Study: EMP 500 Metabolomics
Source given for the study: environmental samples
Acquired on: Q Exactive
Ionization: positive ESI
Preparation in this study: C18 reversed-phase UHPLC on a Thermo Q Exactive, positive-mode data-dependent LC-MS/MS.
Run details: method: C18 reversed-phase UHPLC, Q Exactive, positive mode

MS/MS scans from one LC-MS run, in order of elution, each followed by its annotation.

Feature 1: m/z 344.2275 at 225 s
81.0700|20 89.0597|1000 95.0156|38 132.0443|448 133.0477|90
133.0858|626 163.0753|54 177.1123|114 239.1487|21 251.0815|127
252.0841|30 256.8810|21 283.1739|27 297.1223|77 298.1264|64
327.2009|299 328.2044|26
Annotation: The ion is C14H34NO8+. Likely class: Organooxygen compounds.
Assigned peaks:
89.0597 = C4H9O2+
133.0858 = C6H13O3+
163.0753 = C10H11O2+ loss of C4H23NO6
177.1123 = C8H17O4+ loss of C6H17NO4
327.2009 = C14H31O8+ loss of NH3

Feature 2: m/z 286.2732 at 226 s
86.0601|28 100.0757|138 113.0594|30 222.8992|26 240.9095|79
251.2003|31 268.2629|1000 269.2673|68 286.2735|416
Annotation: C17H36NO2+; most likely C17H35NO2 as [M+H]+. No structure assigned.
Assigned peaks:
100.0757 = C5H10NO+ loss of C12H26O
268.2629 = C17H34NO+ loss of H2O
286.2735 = precursor

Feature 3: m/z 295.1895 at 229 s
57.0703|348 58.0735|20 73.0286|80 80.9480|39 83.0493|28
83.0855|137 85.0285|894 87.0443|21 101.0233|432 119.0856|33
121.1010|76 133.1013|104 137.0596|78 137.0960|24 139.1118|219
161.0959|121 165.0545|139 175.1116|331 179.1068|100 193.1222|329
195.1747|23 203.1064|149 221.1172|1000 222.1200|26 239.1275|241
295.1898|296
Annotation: C17H27O4+; most likely C17H26O4 as [M+H]+. No structure assigned.
Assigned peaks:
57.0703 = C4H9+
73.0286 = C3H5O2+
83.0855 = C6H11+
85.0285 = C4H5O2+
101.0233 = C4H5O3+ loss of C13H22O
121.1010 = C9H13+ loss of C8H14O4
133.1013 = C10H13+ loss of C7H14O4
137.0596 = C8H9O2+ loss of C9H18O2
139.1118 = C9H15O+ loss of C8H12O3
161.0959 = C11H13O+ loss of C6H14O3
165.0545 = C9H9O3+ loss of C8H18O
175.1116 = C12H15O+ loss of C5H12O3
179.1068 = C11H15O2+ loss of C6H12O2
193.1222 = C12H17O2+ loss of C5H10O2
221.1172 = C13H17O3+ loss of C4H10O
239.1275 = C13H19O4+ loss of C4H8
295.1898 = precursor

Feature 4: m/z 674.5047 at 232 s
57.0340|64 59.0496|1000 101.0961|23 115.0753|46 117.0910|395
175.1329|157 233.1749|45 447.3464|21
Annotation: [M+NH4]+ of C33H68O12: PPG (11), CC(O)COC(C)COC(C)COC(C)COC(C)COC(C)COC(C)COC(C)COC(C)COC(C)COC(C)CO. Likely class: Organooxygen compounds.
Assigned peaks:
57.0340 = C3H5O+
59.0496 = C3H7O+
115.0753 = C6H11O2+
117.0910 = C6H13O2+
175.1329 = C9H19O3+
233.1749 = C12H25O4+
Structure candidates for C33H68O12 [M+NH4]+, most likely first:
PPG (11), CC(O)COC(C)COC(C)COC(C)COC(C)COC(C)COC(C)COC(C)COC(C)COC(C)COC(C)CO, p=0.94
none of these, p=0.06

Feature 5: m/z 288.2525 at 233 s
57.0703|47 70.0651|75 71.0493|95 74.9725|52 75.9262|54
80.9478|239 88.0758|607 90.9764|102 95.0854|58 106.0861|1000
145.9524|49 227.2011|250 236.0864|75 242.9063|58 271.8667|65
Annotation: C16H33NO3, [M+H]+: Lauryl diethanolamide or an isomer (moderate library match). CCCCCCCCCCCC(=O)N(CCO)CCO Branching and double-bond position are not determined by this spectrum. (Lipids and lipid-like molecules > Fatty Acyls).
Assigned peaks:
57.0703 = C4H9+
70.0651 = C4H8N+
88.0758 = C4H10NO+
95.0854 = C7H11+ loss of C9H23NO3
106.0861 = C4H12NO2+ loss of C12H22O
227.2011 = C14H27O2+ loss of C2H7NO

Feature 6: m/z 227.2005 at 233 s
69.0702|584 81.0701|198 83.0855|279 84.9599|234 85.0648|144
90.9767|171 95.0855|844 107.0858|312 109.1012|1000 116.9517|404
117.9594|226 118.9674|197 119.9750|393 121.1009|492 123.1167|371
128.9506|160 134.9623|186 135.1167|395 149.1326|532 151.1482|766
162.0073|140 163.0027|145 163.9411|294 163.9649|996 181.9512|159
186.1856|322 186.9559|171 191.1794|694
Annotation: C14H27O2+; most likely C14H26O2 as [M+H]+. No structure assigned.
Assigned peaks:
69.0702 = C5H9+ loss of C9H18O2
81.0701 = C6H9+ loss of C8H18O2
83.0855 = C6H11+ loss of C8H16O2
85.0648 = C5H9O+ loss of C9H18O
95.0855 = C7H11+ loss of C7H16O2
107.0858 = C8H11+ loss of C6H16O2
109.1012 = C8H13+ loss of C6H14O2
121.1009 = C9H13+ loss of C5H14O2
123.1167 = C9H15+ loss of C5H12O2
149.1326 = C11H17+ loss of C3H10O2
151.1482 = C11H19+ loss of C3H8O2
191.1794 = C14H23+ loss of 2 H2O

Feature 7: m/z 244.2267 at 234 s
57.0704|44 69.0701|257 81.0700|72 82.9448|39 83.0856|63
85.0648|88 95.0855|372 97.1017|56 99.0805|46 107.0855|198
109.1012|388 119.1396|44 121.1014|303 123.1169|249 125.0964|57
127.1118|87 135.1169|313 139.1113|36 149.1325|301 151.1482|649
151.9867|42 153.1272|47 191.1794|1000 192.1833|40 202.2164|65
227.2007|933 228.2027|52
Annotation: The ion is C14H30NO2+.
Assigned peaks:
57.0704 = C4H9+ loss of C10H21NO2
69.0701 = C5H9+ loss of C9H21NO2
81.0700 = C6H9+ loss of C8H21NO2
83.0856 = C6H11+ loss of C8H19NO2
85.0648 = C5H9O+ loss of C9H21NO
95.0855 = C7H11+ loss of C7H19NO2
97.1017 = C7H13+ loss of C7H17NO2
99.0805 = C6H11O+ loss of C8H19NO
107.0855 = C8H11+ loss of C6H19NO2
109.1012 = C8H13+ loss of C6H17NO2
121.1014 = C9H13+ loss of C5H17NO2
123.1169 = C9H15+ loss of C5H15NO2
125.0964 = C8H13O+ loss of C6H17NO
127.1118 = C8H15O+ loss of C6H15NO
149.1325 = C11H17+ loss of C3H13NO2
151.1482 = C11H19+ loss of C3H11NO2
191.1794 = C14H23+ loss of 2 H2O + NH3
202.2164 = C12H28NO+ loss of C2H2O
227.2007 = C14H27O2+ loss of NH3

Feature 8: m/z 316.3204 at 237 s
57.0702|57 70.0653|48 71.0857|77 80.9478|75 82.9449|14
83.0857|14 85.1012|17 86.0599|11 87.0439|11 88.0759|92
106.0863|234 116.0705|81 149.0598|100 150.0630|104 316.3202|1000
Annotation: The ion is C19H42NO2+.
Assigned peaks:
57.0702 = C4H9+
71.0857 = C5H11+
83.0857 = C6H11+
85.1012 = C6H13+
87.0439 = C4H7O2+
316.3202 = precursor

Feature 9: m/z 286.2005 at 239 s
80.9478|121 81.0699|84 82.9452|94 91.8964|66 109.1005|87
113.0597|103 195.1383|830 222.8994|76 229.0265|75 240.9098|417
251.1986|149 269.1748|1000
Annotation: C15H28NO4+; most likely C15H24O4 as [M+NH4]+. No structure assigned.
Assigned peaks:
81.0699 = C6H9+
109.1005 = C8H13+ loss of C7H15NO4
113.0597 = C6H9O2+ loss of C9H19NO2
195.1383 = C12H19O2+ loss of C3H9NO2
269.1748 = C15H25O4+ loss of NH3

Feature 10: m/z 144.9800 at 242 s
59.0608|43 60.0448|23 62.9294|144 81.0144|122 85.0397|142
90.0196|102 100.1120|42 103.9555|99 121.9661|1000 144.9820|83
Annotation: No annotation.

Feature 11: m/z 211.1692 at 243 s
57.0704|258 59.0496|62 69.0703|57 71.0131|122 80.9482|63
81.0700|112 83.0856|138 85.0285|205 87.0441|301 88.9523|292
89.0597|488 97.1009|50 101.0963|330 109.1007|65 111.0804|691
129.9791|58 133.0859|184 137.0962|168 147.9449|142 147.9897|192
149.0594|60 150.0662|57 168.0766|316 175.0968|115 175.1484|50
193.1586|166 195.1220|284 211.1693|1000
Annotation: The ion is C13H23O2+.
Assigned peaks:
57.0704 = C4H9+ loss of C9H14O2
59.0496 = C3H7O+ loss of C10H16O
69.0703 = C5H9+ loss of C8H14O2
71.0131 = C3H3O2+ loss of C10H20
81.0700 = C6H9+ loss of C7H14O2
83.0856 = C6H11+ loss of C7H12O2
85.0285 = C4H5O2+ loss of C9H18
87.0441 = C4H7O2+ loss of C9H16
97.1009 = C7H13+ loss of C6H10O2
101.0963 = C6H13O+ loss of C7H10O
109.1007 = C8H13+ loss of C5H10O2
111.0804 = C7H11O+ loss of C6H12O
137.0962 = C9H13O+ loss of C4H10O
175.1484 = C13H19+ loss of 2 H2O
193.1586 = C13H21O+ loss of H2O
211.1693 = precursor
Structure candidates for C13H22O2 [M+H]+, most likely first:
2-cyclohex-3-en-1-yl-4,5,5-trimethyl-1,3-dioxane, CC1OC(C2CC=CCC2)OCC1(C)C, p=0.12
2-cyclohex-3-en-1-yl-4,4,6-trimethyl-1,3-dioxane, CC1CC(C)(C)OC(C2CC=CCC2)O1, p=0.11
Citral propylene glycol acetal, CC(C)=CCCC(C)=CC1OCC(C)O1, p=0.11
none of these, p=0.66

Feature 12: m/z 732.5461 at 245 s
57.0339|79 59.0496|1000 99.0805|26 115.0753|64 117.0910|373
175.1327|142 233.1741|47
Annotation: [M+NH4]+ of C36H74O13: PPG (12), CC(O)COC(C)COC(C)COC(C)COC(C)COC(C)COC(C)COC(C)COC(C)COC(C)COC(C)COC(C)CO. Likely class: Organooxygen compounds.
Assigned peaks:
57.0339 = C3H5O+
59.0496 = C3H7O+
115.0753 = C6H11O2+
117.0910 = C6H13O2+
175.1327 = C9H19O3+
233.1741 = C12H25O4+
Structure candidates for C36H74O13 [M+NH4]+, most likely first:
PPG (12), CC(O)COC(C)COC(C)COC(C)COC(C)COC(C)COC(C)COC(C)COC(C)COC(C)COC(C)COC(C)CO, p=0.95
none of these, p=0.05

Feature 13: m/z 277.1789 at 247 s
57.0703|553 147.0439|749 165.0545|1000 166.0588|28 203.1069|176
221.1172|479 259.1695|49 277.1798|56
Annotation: The ion is C17H25O3+. Likely class: Cinnamic acids and derivatives.
Assigned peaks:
57.0703 = C4H9+
147.0439 = C9H7O2+ loss of C8H18O
165.0545 = C9H9O3+ loss of C8H16
203.1069 = C13H15O2+ loss of C4H10O
221.1172 = C13H17O3+ loss of C4H8
259.1695 = C17H23O2+ loss of H2O
277.1798 = precursor

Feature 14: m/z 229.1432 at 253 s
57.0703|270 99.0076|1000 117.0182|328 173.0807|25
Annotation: C12H21O4+; most likely C12H20O4 as [M+H]+. No structure assigned. Likely class: Fatty Acyls.
Assigned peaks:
57.0703 = C4H9+ loss of C8H12O4
99.0076 = C4H3O3+ loss of C8H18O
117.0182 = C4H5O4+ loss of C8H16
Structure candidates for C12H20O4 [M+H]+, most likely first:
bis(2-methylpropyl) (E)-but-2-enedioate, CC(C)COC(=O)C=CC(=O)OCC(C)C, p=0.30
Dibutyl maleate, CCCCOC(=O)C=CC(=O)OCCCC, p=0.29
bis(2-methylpropyl) 2-methylidenepropanedioate, C=C(C(=O)OCC(C)C)C(=O)OCC(C)C, p=0.05
none of these, p=0.36

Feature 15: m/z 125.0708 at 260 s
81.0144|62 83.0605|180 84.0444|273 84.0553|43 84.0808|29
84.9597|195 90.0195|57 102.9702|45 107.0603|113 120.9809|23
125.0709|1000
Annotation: The ion is C6H9N2O+.
Assigned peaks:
83.0605 = C4H7N2+ loss of C2H2O
84.0444 = C4H6NO+ loss of C2H3N
107.0603 = C6H7N2+ loss of H2O
125.0709 = precursor

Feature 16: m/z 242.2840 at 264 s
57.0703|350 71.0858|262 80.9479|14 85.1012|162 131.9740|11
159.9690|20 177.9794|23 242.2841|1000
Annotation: The ion is C16H36N+. Likely class: Organonitrogen compounds.
Assigned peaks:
57.0703 = C4H9+ loss of C12H27N
71.0858 = C5H11+ loss of C11H25N
85.1012 = C6H13+ loss of C10H23N
242.2841 = precursor

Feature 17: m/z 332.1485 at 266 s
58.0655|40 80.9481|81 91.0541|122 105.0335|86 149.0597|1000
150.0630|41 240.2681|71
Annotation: C18H22NO5+; most likely C18H18O5 as [M+NH4]+. No structure assigned.
Assigned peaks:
91.0541 = C7H7+
105.0335 = C7H5O+
149.0597 = C9H9O2+ loss of C9H13NO3
Structure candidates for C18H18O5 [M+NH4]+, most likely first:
Diethylene glycol dibenzoate, O=C(OCCOCCOC(=O)c1ccccc1)c1ccccc1, p=0.32
2-phenyl-2-[(2-phenyl-1,3-dioxolan-2-yl)oxy]-1,3-dioxolane, c1ccc(C2(OC3(c4ccccc4)OCCO3)OCCO2)cc1, p=0.04
none of these, p=0.64

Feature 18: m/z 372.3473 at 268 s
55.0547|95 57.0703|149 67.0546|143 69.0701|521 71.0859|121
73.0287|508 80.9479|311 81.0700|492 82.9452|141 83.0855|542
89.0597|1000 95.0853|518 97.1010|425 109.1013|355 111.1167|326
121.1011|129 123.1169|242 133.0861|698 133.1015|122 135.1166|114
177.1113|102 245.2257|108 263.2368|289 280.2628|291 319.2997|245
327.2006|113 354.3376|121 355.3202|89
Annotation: The ion is C22H46NO3+.
Assigned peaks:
55.0547 = C4H7+
57.0703 = C4H9+
67.0546 = C5H7+
69.0701 = C5H9+
71.0859 = C5H11+
73.0287 = C3H5O2+
81.0700 = C6H9+
83.0855 = C6H11+
95.0853 = C7H11+
97.1010 = C7H13+
109.1013 = C8H13+
111.1167 = C8H15+
121.1011 = C9H13+
123.1169 = C9H15+
133.1015 = C10H13+
135.1166 = C10H15+
319.2997 = C22H39O+ loss of 2 H2O + NH3
354.3376 = C22H44NO2+ loss of H2O
355.3202 = C22H43O3+ loss of NH3

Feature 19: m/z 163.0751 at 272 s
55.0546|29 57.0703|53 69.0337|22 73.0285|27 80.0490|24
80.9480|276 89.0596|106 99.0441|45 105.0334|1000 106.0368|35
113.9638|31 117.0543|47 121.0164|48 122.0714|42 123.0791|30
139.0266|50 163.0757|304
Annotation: The ion is C10H11O2+. May be an in-source fragment.
Assigned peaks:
99.0441 = C5H7O2+ loss of C5H4
105.0334 = C7H5O+ loss of C3H6O
163.0757 = precursor

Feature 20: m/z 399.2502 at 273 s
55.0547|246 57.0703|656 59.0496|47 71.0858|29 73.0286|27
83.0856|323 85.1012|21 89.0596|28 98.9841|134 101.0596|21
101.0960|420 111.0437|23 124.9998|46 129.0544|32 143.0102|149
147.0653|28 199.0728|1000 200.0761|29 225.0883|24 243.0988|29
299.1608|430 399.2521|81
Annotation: [M+H]+ of C18H39O7P: Tri(butoxyethyl)phosphate, CCCCOCCOP(=O)(OCCOCCCC)OCCOCCCC. Likely class: Organic phosphoric acids and derivatives.
Assigned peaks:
55.0547 = C4H7+
57.0703 = C4H9+ from *CCCC
59.0496 = C3H7O+
83.0856 = C6H11+
98.9841 = H4O4P+
101.0960 = C6H13O+ from *CCOCCCC
124.9998 = C2H6O4P+
143.0102 = C2H8O5P+
199.0728 = C6H16O5P+
299.1608 = C12H28O6P+ from *OP(=O)(OCCOCCCC)OCCOCCCC
399.2521 = precursor
Structure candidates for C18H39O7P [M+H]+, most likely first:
Tri(butoxyethyl)phosphate, CCCCOCCOP(=O)(OCCOCCCC)OCCOCCCC, p=0.97
none of these, p=0.03
